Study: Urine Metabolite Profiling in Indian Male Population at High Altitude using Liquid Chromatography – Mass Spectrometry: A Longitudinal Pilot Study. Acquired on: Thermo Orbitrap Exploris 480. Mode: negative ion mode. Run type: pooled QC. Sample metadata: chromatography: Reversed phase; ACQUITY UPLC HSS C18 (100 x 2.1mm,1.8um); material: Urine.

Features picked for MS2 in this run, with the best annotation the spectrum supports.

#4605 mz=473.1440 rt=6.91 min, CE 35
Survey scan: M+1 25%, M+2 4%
57.034/2.1 59.014/20.5 [C2H3O2-] 71.014/8.8 [C3H3O2-] 72.993/3.0 75.009/11.6 [C2H3O3-]
85.029/38.5 [C4H5O2-] 87.008/7.8 [C3H3O3-] 89.024/4.4 [C3H5O3-] 95.014/11.8 [C5H3O2-] 99.008/15.5 [C4H3O3-]
103.003/7.9 [C3H3O4-] 107.050/2.8 113.024/91.9 [C5H5O3-] 114.028/4.3 115.003/5.1 [C4H3O4-]
117.019/8.1 [C4H5O4-] 129.019/8.7 [C5H5O4-] 157.014/2.3 165.055/3.4 175.024/15.0 [C6H7O6-]
189.055/3.1 253.123/8.8 [C17H17O2-] 253.181/2.0 297.112/100.0 [C18H17O4-] 297.170/2.5
298.116/16.1 473.144/3.9 [C24H25O10- precursor]
Interpretation: C24H25O10-; most likely C24H26O10 as [M-H]-. No structure assigned. (p = 0.99).
Chance of each structure for C24H26O10 [M-H]-: Enterolactone 3''-glucuronide, O=C1OCC(Cc2cccc(OC3OC(C(=O)O)C(O)C(O)C3O)c2)C1Cc1cccc(O)c1 (0.41); Enterolactone 3'-glucuronide, O=C1OCC(Cc2cccc(O)c2)C1Cc1cccc(OC2OC(C(=O)O)C(O)C(O)C2O)c1 (0.17); something else (0.42)

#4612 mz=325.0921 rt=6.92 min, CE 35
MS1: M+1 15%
57.035/3.5 59.014/26.8 [C2H3O2-] 71.014/16.5 [C3H3O2-] 72.993/3.1 75.009/19.8 [C2H3O3-]
85.029/50.4 [C4H5O2-] 87.008/6.8 [C3H3O3-] 89.024/6.3 [C3H5O3-] 95.014/13.6 [C5H3O2-] 99.008/15.8 [C4H3O3-]
103.003/5.9 [C3H3O4-] 105.071/14.8 [C8H9-] 113.024/56.3 [C5H5O3-] 114.028/2.1 115.004/4.5 [C4H3O4-]
117.019/9.1 [C4H5O4-] 129.019/5.1 [C5H5O4-] 139.040/2.8 149.060/100.0 [C9H9O2-] 150.064/8.8
175.025/3.8
Interpretation: C15H17O8-; most likely C15H18O8 as [M-H]-. No structure assigned. Class: Organooxygen compounds. (p = 0.99)

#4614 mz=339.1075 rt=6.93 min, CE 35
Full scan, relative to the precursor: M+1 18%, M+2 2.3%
57.035/8.6 [C3H5O-] 59.014/78.1 [C2H3O2-] 71.014/25.0 [C3H3O2-] 72.993/6.5 [C2HO3-] 73.029/4.4 [C3H5O2-]
75.009/29.5 [C2H3O3-] 83.014/2.3 85.029/84.2 [C4H5O2-] 86.033/2.9 87.008/24.5 [C3H3O3-]
89.024/21.7 [C3H5O3-] 95.014/26.1 [C5H3O2-] 99.008/39.7 [C4H3O3-] 101.024/3.3 103.004/9.8 [C3H3O4-]
111.009/3.2 113.024/100.0 [C5H5O3-] 114.028/4.4 115.004/11.0 [C4H3O4-] 117.019/26.3 [C4H5O4-]
129.019/13.0 [C5H5O4-] 148.053/44.1 [C9H8O2-•] 149.056/3.7 157.014/2.0 163.076/93.8 [C10H11O2-]
164.080/5.9 175.025/5.0 [C6H7O6-]
Interpretation: C16H19O8-; most likely C16H20O8 as [M-H]-. No structure assigned. (p = 0.99)

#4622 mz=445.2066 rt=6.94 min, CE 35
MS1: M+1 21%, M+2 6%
57.035/3.2 59.014/23.5 [C2H3O2-] 71.014/14.6 [C3H3O2-] 72.993/6.8 [C2HO3-] 73.029/3.2
75.009/17.6 [C2H3O3-] 85.029/48.8 [C4H5O2-] 87.009/6.3 [C3H3O3-] 87.045/38.3 [C4H7O2-] 89.024/5.8 [C3H5O3-]
95.014/13.5 [C5H3O2-] 99.008/15.1 [C4H3O3-] 103.003/8.3 [C3H3O4-] 113.024/100.0 [C5H5O3-] 114.028/4.7
115.003/2.5 117.019/4.8 [C4H5O4-] 129.019/4.2 [C5H5O4-] 157.014/3.3 175.024/12.4 [C6H7O6-]
193.035/6.7 [C6H9O7-] 207.175/3.6 211.134/11.5 [C12H19O3-] 251.165/3.7 269.139/5.9 [C14H21O5-]
269.175/49.5 [C15H25O4-] 270.179/8.6 383.206/4.1 [C20H31O7- (loss of CH2O3)]
Interpretation: C21H33O10-; most likely C21H34O10 as [M-H]-. No structure assigned. (p = 0.99)

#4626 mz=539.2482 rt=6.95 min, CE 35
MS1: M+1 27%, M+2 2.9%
59.917/4.8 60.028/1.3 73.029/0.6 [C3H5O2-] 75.009/4.0 [C2H3O3-] 85.029/0.8 [C4H5O2-]
113.024/1.8 [C5H5O3-] 175.024/0.5 [C6H7O6-] 447.237/0.7 [C25H35O7- (loss of C2H4O4)] 479.228/0.6 [C25H35O9- (loss of C2H4O2)] 509.238/6.1 [C26H37O10- (loss of CH2O)]
510.241/1.6 521.238/3.8 [C27H37O10- (loss of H2O)] 522.241/1.0 539.248/100.0 [C27H39O11- precursor]
Interpretation: C27H39O11-; most likely C27H40O11 as [M-H]-. No structure assigned. (p = 0.97)

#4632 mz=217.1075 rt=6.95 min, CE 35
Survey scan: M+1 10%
59.014/14.8 [C2H3O2-] 89.006/6.1 113.097/100.0 [C7H13O-] 114.100/6.4 135.045/2.2
155.107/35.2 [C9H15O2- (loss of CH2O3)] 156.111/3.4 157.087/19.2 [C8H13O3- (loss of C2H4O2)] 174.092/2.4 217.107/7.9 [C10H17O5- precursor]
Interpretation: The ion is C10H17O5-. (p = 1.00)

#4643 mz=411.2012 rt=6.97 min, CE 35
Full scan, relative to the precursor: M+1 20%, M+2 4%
57.034/3.3 [C3H5O-] 59.014/16.9 [C2H3O2-] 71.014/18.5 [C3H3O2-] 72.993/8.0 [C2HO3-] 73.029/2.5 [C3H5O2-]
75.009/50.3 [C2H3O3-] 79.957/2.4 85.029/32.6 [C4H5O2-] 87.008/8.7 [C3H3O3-] 89.024/7.0 [C3H5O3-]
95.013/6.1 [C5H3O2-] 99.009/7.3 [C4H3O3-] 101.024/2.8 [C4H5O3-] 103.003/5.8 113.024/60.0 [C5H5O3-]
115.003/3.5 [C4H3O4-] 117.019/3.5 [C4H5O4-] 129.019/3.7 [C5H5O4-] 131.035/3.5 157.014/5.2 [C6H5O5-]
175.024/5.9 [C6H7O6-] 193.035/6.0 235.133/28.5 236.137/4.5 331.155/15.3
332.157/2.4 393.191/3.8 [C21H29O7- (loss of H2O)] 411.202/100.0 [C21H31O8- precursor]
Interpretation: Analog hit: Androsterone glucuronide | CC12CCC3C(CCC4CC(OC5OC(C(=O)O)C(O)C(O)C5O)CCC43C)C1CCC2=O | [M-H]- | delta -54.0470 | -C4H6. 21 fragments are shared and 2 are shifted. Formula C21H32O8, [M-H]-. The link is tentative.

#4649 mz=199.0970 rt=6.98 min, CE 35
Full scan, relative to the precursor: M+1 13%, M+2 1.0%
59.014/2.6 79.957/4.4 83.050/5.3 [C5H7O-] 119.050/66.0 [C8H7O- (loss of C2H8O3)] 120.053/4.7
137.097/22.5 [C9H13O- (loss of CH2O3)] 155.107/100.0 [C9H15O2- (loss of CO2)] 156.111/9.9 181.087/9.7 [C10H13O3- (loss of H2O)] 199.097/27.7 [C10H15O4- precursor]
Interpretation: The ion is C10H15O4-. (p = 1.00)

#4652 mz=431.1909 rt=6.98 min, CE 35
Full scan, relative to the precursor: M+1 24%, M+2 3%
57.035/6.8 [C3H5O-] 59.014/26.1 [C2H3O2-] 71.014/35.7 [C3H3O2-] 72.993/9.0 [C2HO3-] 73.029/5.4 [C3H5O2-]
75.009/100.0 [C2H3O3-] 85.029/73.4 [C4H5O2-] 87.009/23.0 [C3H3O3-] 89.024/11.1 [C3H5O3-] 95.014/5.8 [C5H3O2-]
99.009/7.4 [C4H3O3-] 101.024/3.9 103.003/5.4 [C3H3O4-] 112.016/11.6 [C5H4O3-•] 113.024/95.9 [C5H5O3-]
115.003/4.1 [C4H3O4-] 116.011/10.4 117.019/6.9 [C4H5O4-] 129.019/7.6 [C5H5O4-] 129.092/11.3 [C7H13O2-]
157.014/8.2 [C6H5O5-] 175.024/7.7 [C6H7O6-] 193.035/7.1 [C6H9O7-] 193.159/3.8 255.160/8.2 [C14H23O4-]
387.201/33.6 [C19H31O8- (loss of CO2)] 388.205/8.7 431.194/15.6 [C20H31O10- precursor]
Interpretation: C20H31O10-; most likely C20H32O10 as [M-H]-. No structure assigned. (p = 0.99)

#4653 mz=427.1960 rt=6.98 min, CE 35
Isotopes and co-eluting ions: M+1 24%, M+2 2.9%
57.034/5.6 [C3H5O-] 59.014/22.0 [C2H3O2-] 71.014/42.2 [C3H3O2-] 72.993/6.9 [C2HO3-] 75.009/100.0 [C2H3O3-]
83.014/3.8 85.029/62.0 [C4H5O2-] 87.009/20.5 [C3H3O3-] 89.024/7.9 [C3H5O3-] 95.014/5.0 [C5H3O2-]
97.066/5.1 [C6H9O-] 99.009/16.9 [C4H3O3-] 101.024/2.7 112.016/5.8 113.024/95.6 [C5H5O3-]
114.028/4.9 115.003/5.4 [C4H3O4-] 116.011/4.8 117.019/6.3 [C4H5O4-] 123.081/3.7
129.019/3.9 131.035/3.8 157.014/6.7 [C6H5O5-] 175.024/5.5 [C6H7O6-] 251.165/3.1
367.176/5.2 409.186/3.3 427.197/87.0 [C21H31O9- precursor]
Interpretation: C21H31O9-; most likely C21H32O9 as [M-H]-. No structure assigned. (p = 0.96)

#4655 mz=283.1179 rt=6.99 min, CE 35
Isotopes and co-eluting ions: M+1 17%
57.035/3.0 59.014/2.0 74.025/2.8 81.071/7.0 [C6H9-] 113.061/2.9
127.051/3.4 130.087/6.8 137.097/10.9 [C9H13O-] 145.062/4.6 151.112/4.0 [C10H15O-]
165.128/2.1 177.128/2.1 195.138/8.4 [C12H19O2- (loss of C2O4)] 203.071/3.1 221.165/2.3
239.128/100.0 [C13H19O4- (loss of CO2)] 239.164/2.3 240.132/14.4 265.143/2.1 283.118/9.6 [C14H19O6- precursor]
Interpretation: C14H19O6-; most likely C14H20O6 as [M-H]-. No structure assigned. (p = 0.95).
Chance of each structure for C14H20O6 [M-H]-: Cc1c(CCCC(C)O)oc(CCC(=O)O)c1C(=O)O (0.18); CC1OC1C1(C(=O)O)CCCCC1(C(=O)O)C1OC1C (0.05); something else (0.77)

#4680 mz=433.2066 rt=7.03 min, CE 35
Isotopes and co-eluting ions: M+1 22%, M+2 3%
57.034/4.9 [C3H5O-] 59.014/19.5 [C2H3O2-] 71.014/36.2 [C3H3O2-] 72.993/6.7 [C2HO3-] 73.029/5.6 [C3H5O2-]
75.009/62.1 [C2H3O3-] 85.029/47.2 [C4H5O2-] 87.009/31.4 [C3H3O3-] 89.024/6.2 [C3H5O3-] 95.014/10.3 [C5H3O2-]
99.009/15.4 [C4H3O3-] 103.003/5.7 [C3H3O4-] 113.024/100.0 [C5H5O3-] 115.003/6.7 [C4H3O4-] 117.019/5.7 [C4H5O4-]
127.076/31.5 [C7H11O2-] 129.019/6.4 [C5H5O4-] 129.092/10.7 [C7H13O2-] 157.014/10.1 [C6H5O5-] 175.024/12.2 [C6H7O6-]
211.171/4.1 [C13H23O2-] 239.164/23.1 [C14H23O3-] 257.175/85.5 [C14H25O4-] 258.179/8.4 371.207/16.2 [C19H31O7- (loss of CH2O3)]
389.218/4.6 [C19H33O8- (loss of CO2)] 415.197/5.5 [C20H31O9- (loss of H2O)] 433.207/85.6 [C20H33O10- precursor]
Interpretation: C20H33O10-; most likely C20H34O10 as [M-H]-. No structure assigned. (p = 0.98)

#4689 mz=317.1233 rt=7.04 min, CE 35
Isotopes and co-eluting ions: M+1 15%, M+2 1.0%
57.034/4.4 [C3H5O-] 59.014/39.2 [C2H3O2-] 71.014/17.0 [C3H3O2-] 72.993/9.4 [C2HO3-] 73.029/3.4
75.009/13.1 [C2H3O3-] 85.029/68.5 [C4H5O2-] 86.033/3.0 87.008/6.8 [C3H3O3-] 89.024/11.0 [C3H5O3-]
95.014/19.4 [C5H3O2-] 99.009/19.2 [C4H3O3-] 101.024/2.9 103.003/11.2 [C3H3O4-] 113.024/86.1 [C5H5O3-]
114.028/4.8 115.004/3.5 117.019/10.0 [C4H5O4-] 129.019/7.1 [C5H5O4-] 131.035/3.8
133.014/2.9 141.092/100.0 [C8H13O2-] 142.095/8.8 157.014/2.7 171.085/5.9
175.024/5.7 [C6H7O6-] 193.035/9.7 [C6H9O7-] 237.113/16.9 [C13H17O4- (loss of CH4O4)]
Interpretation: C14H21O8-; most likely C14H22O8 as [M-H]-. No structure assigned. (p = 0.99)

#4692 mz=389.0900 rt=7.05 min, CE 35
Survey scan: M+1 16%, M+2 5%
59.014/3.2 71.014/3.0 75.009/4.8 [C2H3O3-] 79.957/100.0 80.965/44.2 [HO3S-]
85.029/6.7 [C4H5O2-] 113.024/11.4 [C5H5O3-] 182.058/5.5 195.066/7.2 [C10H11O4-] 213.149/10.7
218.094/2.7 230.094/2.7 233.081/4.1 [C13H13O4-] 233.118/8.8 [C14H17O3-] 235.097/3.3
248.105/12.8 [C14H16O4-•] 250.121/18.0 [C14H18O4-•] 251.124/2.4 263.128/11.7 [C15H19O4-] 265.144/11.0 [C15H21O4-]
292.095/5.2 294.110/4.8 307.118/11.8 [C16H19O6- (loss of H2O3S)] 309.134/2.4 389.091/31.7 [C16H21O9S- precursor]
Interpretation: C16H21O9S-; most likely C16H22O9S as [M-H]-. No structure assigned. (p = 0.96)

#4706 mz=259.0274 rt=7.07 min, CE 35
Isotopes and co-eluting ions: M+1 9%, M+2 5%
135.081/3.1 179.071/100.0 [C10H11O3- (loss of SO3)] 180.074/12.0 259.027/21.8 [C10H11O6S- precursor]
Interpretation: C10H11O6S-; most likely C10H12O6S as [M-H]-. No structure assigned. (p = 1.00)

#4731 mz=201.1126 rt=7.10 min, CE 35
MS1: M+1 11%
57.034/4.5 [C3H5O-] 71.014/4.2 [C3H3O2-] 79.957/5.7 111.082/3.5 121.066/22.6 [C8H9O- (loss of C2H8O3)]
139.113/100.0 [C9H15O- (loss of CH2O3)] 140.116/10.2 157.123/5.1 [C9H17O2- (loss of CO2)] 183.102/15.3 [C10H15O3- (loss of H2O)] 201.113/95.8 [C10H17O4- precursor]
Interpretation: The ion is C10H17O4-. (p = 1.00)

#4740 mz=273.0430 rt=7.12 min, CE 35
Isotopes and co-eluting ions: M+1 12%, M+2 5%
59.014/10.2 [C2H3O2-] 71.014/4.1 [C3H3O2-] 73.029/3.8 79.957/69.3 80.965/2.5
83.050/2.9 99.045/2.9 101.061/10.6 [C5H9O2-] 113.061/2.8 115.040/16.9 [C5H7O3-]
127.113/9.4 129.055/8.3 [C6H9O3-] 139.113/9.5 145.050/13.2 [C6H9O4-] 155.107/6.2
175.149/4.3 178.063/49.4 [C10H10O3-•] 179.066/4.4 193.086/100.0 [C11H13O3- (loss of SO3)] 193.159/6.4
194.090/10.1 237.149/3.3 255.159/10.1 273.043/11.3 [C11H13O6S- precursor]
Interpretation: The ion is C11H13O6S-. Class: Organic sulfuric acids and derivatives. (p = 1.00)

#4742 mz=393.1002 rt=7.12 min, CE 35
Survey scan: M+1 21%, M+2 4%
79.957/9.3 80.965/3.7 149.060/33.4 [C9H9O2-] 150.064/2.6 163.076/8.2 [C10H11O2-]
229.017/49.4 [C9H9O5S-] 230.020/3.8 243.033/100.0 [C10H11O5S-] 244.036/9.8 313.107/2.5
313.144/5.0 [C19H21O4- (loss of SO3)] 314.137/5.8 393.101/41.7 [C19H21O7S- precursor]
Interpretation: The ion is C19H21O7S-. (p = 0.97)

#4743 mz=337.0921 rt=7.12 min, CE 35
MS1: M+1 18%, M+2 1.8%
57.035/4.1 [C3H5O-] 59.014/28.6 [C2H3O2-] 71.014/9.9 [C3H3O2-] 72.993/4.5 [C2HO3-] 73.029/2.4
75.009/13.6 [C2H3O3-] 85.029/47.9 [C4H5O2-] 86.033/2.1 87.009/8.3 [C3H3O3-] 89.024/5.9 [C3H5O3-]
95.014/13.2 [C5H3O2-] 99.009/17.9 [C4H3O3-] 103.004/5.2 [C3H3O4-] 113.024/58.8 [C5H5O3-] 115.004/3.3
117.019/8.0 [C4H5O4-] 117.071/28.0 [C9H9-] 129.019/5.1 [C5H5O4-] 161.060/100.0 [C10H9O2-] 162.063/7.8
175.024/2.8 213.092/5.7 [C14H13O2-] 257.081/19.0 [C15H13O4- (loss of CH4O4)] 258.086/3.6 258.113/91.1
301.202/3.2
Interpretation: C16H17O8-; most likely C16H18O8 as [M-H]-. No structure assigned. (p = 0.98)

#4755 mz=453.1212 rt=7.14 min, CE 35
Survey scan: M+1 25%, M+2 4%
57.034/5.9 [C3H5O-] 59.014/25.2 [C2H3O2-] 71.014/15.3 [C3H3O2-] 72.993/11.4 [C2HO3-] 75.009/6.7 [C2H3O3-]
79.957/26.6 85.029/51.9 [C4H5O2-] 89.024/8.9 [C3H5O3-] 95.014/13.9 [C5H3O2-] 99.009/12.3 [C4H3O3-]
103.003/10.9 [C3H3O4-] 113.024/100.0 [C5H5O3-] 117.019/7.3 [C4H5O4-] 131.035/5.4 [C5H7O4-] 133.014/6.2 [C4H5O5-]
150.068/5.5 175.024/11.7 [C6H7O6-] 179.071/47.6 [C10H11O3-] 180.075/5.5 193.035/21.1 [C6H9O7-]
193.086/9.5 [C11H13O3-] 233.154/71.0 [C15H21O2-] 234.157/8.7 259.028/23.0 [C10H11O6S-] 273.043/50.0 [C11H13O6S-]
277.144/37.0 [C16H21O4-] 278.148/5.9 453.122/17.1 [C21H25O9S- precursor]
Interpretation: C21H25O9S-; most likely C19H22O7S as [M+CH3COO]-. No structure assigned. This ion alone may not settle the call. (p = 0.88)

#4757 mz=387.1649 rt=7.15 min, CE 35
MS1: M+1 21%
57.035/3.4 [C3H5O-] 59.014/58.2 [C2H3O2-] 71.014/36.6 [C3H3O2-] 72.993/27.4 [C2HO3-] 73.029/9.9 [C3H5O2-]
75.009/54.2 [C2H3O3-] 85.029/65.8 [C4H5O2-] 87.009/16.0 [C3H3O3-] 89.024/14.0 95.014/10.5 [C5H3O2-]
99.009/10.5 [C4H3O3-] 101.024/7.8 [C4H5O3-] 103.003/17.5 113.024/100.0 [C5H5O3-] 114.028/5.3
115.004/5.1 [C4H3O4-] 116.011/5.8 117.019/6.5 [C4H5O4-] 129.019/5.1 [C5H5O4-] 131.035/5.7
133.014/6.0 157.014/5.3 [C6H5O5-] 167.144/4.6 175.025/9.5 [C6H7O6-] 193.035/14.2
211.133/59.2 [C12H19O3-] 212.137/6.8 387.160/7.0
Interpretation: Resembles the [M-H]- spectrum of 16-Glucuronide-estriol (CC12CCC3c4ccc(O)cc4CCC3C1CC(OC1OC(C(=O)O)C(O)C(O)C1O)C2O, m/z 463.1974); the precursor differs by -C6H4. 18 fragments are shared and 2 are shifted. So [M-H]- of C18H28O9. The link is tentative.

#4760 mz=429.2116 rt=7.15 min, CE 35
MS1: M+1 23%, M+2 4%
57.035/5.8 [C3H5O-] 59.014/18.3 [C2H3O2-] 71.014/42.5 [C3H3O2-] 72.993/6.8 [C2HO3-] 75.009/92.9 [C2H3O3-]
85.029/54.2 [C4H5O2-] 87.009/25.3 [C3H3O3-] 89.024/8.7 [C3H5O3-] 95.014/7.0 [C5H3O2-] 99.008/16.6 [C4H3O3-]
99.081/4.2 [C6H11O-] 101.024/3.9 103.004/5.3 [C3H3O4-] 109.066/3.9 112.017/4.6
113.024/99.7 [C5H5O3-] 114.028/6.1 115.004/6.3 [C4H3O4-] 116.011/5.1 117.019/8.1 [C4H5O4-]
129.019/5.2 [C5H5O4-] 131.035/3.9 157.014/4.1 [C6H5O5-] 175.024/7.6 [C6H7O6-] 253.145/7.3 [C14H21O4-]
369.192/7.1 411.202/3.0 429.213/100.0 [C21H33O9- precursor]
Interpretation: C21H33O9-; most likely C21H34O9 as [M-H]-. No structure assigned. (p = 0.92)
